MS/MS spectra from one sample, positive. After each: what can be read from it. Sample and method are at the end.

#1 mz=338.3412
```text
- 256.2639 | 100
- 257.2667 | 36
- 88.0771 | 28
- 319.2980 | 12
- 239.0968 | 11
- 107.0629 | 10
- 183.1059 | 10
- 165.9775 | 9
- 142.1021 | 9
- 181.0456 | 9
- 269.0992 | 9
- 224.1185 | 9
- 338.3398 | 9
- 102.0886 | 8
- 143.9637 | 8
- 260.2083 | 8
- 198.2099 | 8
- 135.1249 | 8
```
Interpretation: Composition C22H44NO+; not identified further. Estimated probability 0.97. Retention time: 565 s.
Assigned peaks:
  338.3398 C22H44NO+ precursor
  256.2639 C16H34NO+ (C6H10 lost)

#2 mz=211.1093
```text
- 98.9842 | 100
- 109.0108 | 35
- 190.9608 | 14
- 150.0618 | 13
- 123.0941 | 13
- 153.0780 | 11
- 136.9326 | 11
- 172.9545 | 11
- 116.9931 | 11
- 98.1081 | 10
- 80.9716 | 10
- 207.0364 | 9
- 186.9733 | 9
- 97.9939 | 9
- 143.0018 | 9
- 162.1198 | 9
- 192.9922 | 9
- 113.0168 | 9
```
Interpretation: Composition C8H20O4P+; not identified further. Estimated probability 0.91. Retention time: 396 s.
Chance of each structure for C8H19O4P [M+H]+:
  Di-n-butyl phosphate, CCCCOP(=O)(O)OCCCC (19%)
  Octyl dihydrogen phosphate, CCCCCCCCOP(=O)(O)O (6%)
  2-Ethylhexyl dihydrogen phosphate, CCCCC(CC)COP(=O)(O)O (6%)
  none of these (69%)
Assigned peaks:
  98.9842 H4O4P+

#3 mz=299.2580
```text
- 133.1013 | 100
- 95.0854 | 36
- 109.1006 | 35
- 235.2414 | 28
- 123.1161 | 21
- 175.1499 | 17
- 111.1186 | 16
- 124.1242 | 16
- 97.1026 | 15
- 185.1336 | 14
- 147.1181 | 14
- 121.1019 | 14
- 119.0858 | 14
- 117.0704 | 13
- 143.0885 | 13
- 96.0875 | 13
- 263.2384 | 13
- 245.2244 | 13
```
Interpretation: Composition C18H35O3+; not identified further. Estimated probability 0.99. Retention time: 450 s.
Chance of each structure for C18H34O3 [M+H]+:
  rosaprostol, CCCCCCC1CCC(O)C1CCCCCCC(=O)O (7%)
  none of these (93%)
Assigned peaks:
  235.2414 C17H31+ (CH2O2 + H2O lost)
  133.1013 C10H13+
  123.1161 C9H15+
  121.1019 C9H13+
  119.0858 C9H11+
  117.0704 C9H9+
  109.1006 C8H13+
  95.0854 C7H11+

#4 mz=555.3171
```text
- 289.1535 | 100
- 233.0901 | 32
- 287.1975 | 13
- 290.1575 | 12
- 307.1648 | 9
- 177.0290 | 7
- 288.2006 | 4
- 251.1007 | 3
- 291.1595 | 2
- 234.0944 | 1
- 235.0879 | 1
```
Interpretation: Composition C24H54NaO8P2+; not identified further. Estimated probability 0.98. Retention time: 396 s.
Assigned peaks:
  307.1648 C12H29NaO5P+
  289.1535 C12H27NaO4P+
  177.0290 C4H11NaO4P+

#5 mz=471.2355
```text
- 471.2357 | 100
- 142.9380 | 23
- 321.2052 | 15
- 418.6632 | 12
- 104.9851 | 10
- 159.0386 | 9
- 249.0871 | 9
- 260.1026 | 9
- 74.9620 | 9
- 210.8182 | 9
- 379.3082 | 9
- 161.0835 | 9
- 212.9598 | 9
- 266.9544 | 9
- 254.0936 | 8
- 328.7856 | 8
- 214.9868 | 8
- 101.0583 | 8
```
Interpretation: No confident match or formula. Retention time: 480 s.

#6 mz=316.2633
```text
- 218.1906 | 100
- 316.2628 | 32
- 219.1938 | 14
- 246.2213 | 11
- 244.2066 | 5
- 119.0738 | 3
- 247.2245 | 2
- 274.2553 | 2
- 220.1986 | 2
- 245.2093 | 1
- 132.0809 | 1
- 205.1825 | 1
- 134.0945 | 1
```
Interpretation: Composition C21H34NO+; not identified further. Estimated probability 0.99. Retention time: 331 s.
Assigned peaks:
  316.2628 C21H34NO+ precursor
  246.2213 C17H28N+ (C4H6O lost)
  244.2066 C17H26N+ (C4H8O lost)
  218.1906 C15H24N+ (C6H10O lost)

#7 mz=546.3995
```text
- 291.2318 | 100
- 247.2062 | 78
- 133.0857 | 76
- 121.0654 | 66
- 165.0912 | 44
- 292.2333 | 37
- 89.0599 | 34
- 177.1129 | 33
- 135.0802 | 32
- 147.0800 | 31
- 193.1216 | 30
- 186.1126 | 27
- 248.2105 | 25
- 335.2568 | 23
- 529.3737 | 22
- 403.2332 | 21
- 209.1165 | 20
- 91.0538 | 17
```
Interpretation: Composition C29H56NO8+; not identified further. Estimated probability 0.99. Retention time: 438 s.
Assigned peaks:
  529.3737 C29H53O8+ (NH3 lost)
  403.2332 C20H35O8+
  291.2318 C19H31O2+
  247.2062 C17H27O+
  209.1165 C12H17O3+
  193.1216 C12H17O2+
  186.1126 C9H16NO3+
  165.0912 C10H13O2+
  147.0800 C10H11O+
  135.0802 C9H11O+
  121.0654 C8H9O+
  91.0538 C7H7+

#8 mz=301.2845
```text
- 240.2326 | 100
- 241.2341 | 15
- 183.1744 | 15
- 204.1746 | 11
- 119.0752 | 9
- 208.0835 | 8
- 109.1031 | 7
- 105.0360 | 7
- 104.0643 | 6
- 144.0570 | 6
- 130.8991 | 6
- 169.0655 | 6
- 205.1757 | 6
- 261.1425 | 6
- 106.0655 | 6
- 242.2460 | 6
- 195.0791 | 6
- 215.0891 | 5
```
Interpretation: Composition C17H37N2O2+; not identified further. Estimated probability 0.91. Retention time: 327 s.
Chance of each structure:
  lauramidopropyl dimethylamine oxide, CCCCCCCCCCCC(=O)NCCC[N+](C)(C)[O-] as [M+H]+ (30%)
  3-(dodecanoylamino)propyl-hydroxy-dimethylazanium, CCCCCCCCCCCC(=O)NCCC[N+](C)(C)O as [M]+ (6%)
  none of these (64%)
Assigned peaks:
  240.2326 C15H30NO+ (C2H7NO lost)
  183.1744 C12H23O+
  106.0655 C7H8N+

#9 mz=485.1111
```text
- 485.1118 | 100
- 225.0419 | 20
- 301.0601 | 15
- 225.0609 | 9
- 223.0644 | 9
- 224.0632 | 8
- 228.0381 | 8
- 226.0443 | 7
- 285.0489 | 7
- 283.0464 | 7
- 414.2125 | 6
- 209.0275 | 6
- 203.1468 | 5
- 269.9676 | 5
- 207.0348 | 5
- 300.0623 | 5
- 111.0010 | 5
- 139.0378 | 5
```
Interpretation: Composition C23H21F3N2NaO3S+; not identified further. This ion alone may not settle the call. Estimated probability 0.98. Retention time: 481 s.
Assigned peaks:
  485.1118 C23H21F3N2NaO3S+ precursor
  225.0609 C9H9F3N2Na+
  209.0275 C10H9O3S+
  139.0378 C5H9F2S+

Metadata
Organism: Rattus norvegicus
Mass spectrometer: maXis
This injection: a blank or control run
This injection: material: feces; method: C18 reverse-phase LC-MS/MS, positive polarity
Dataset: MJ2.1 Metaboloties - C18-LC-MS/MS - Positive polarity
Keywords: MJ2.1 metabolites
Accession: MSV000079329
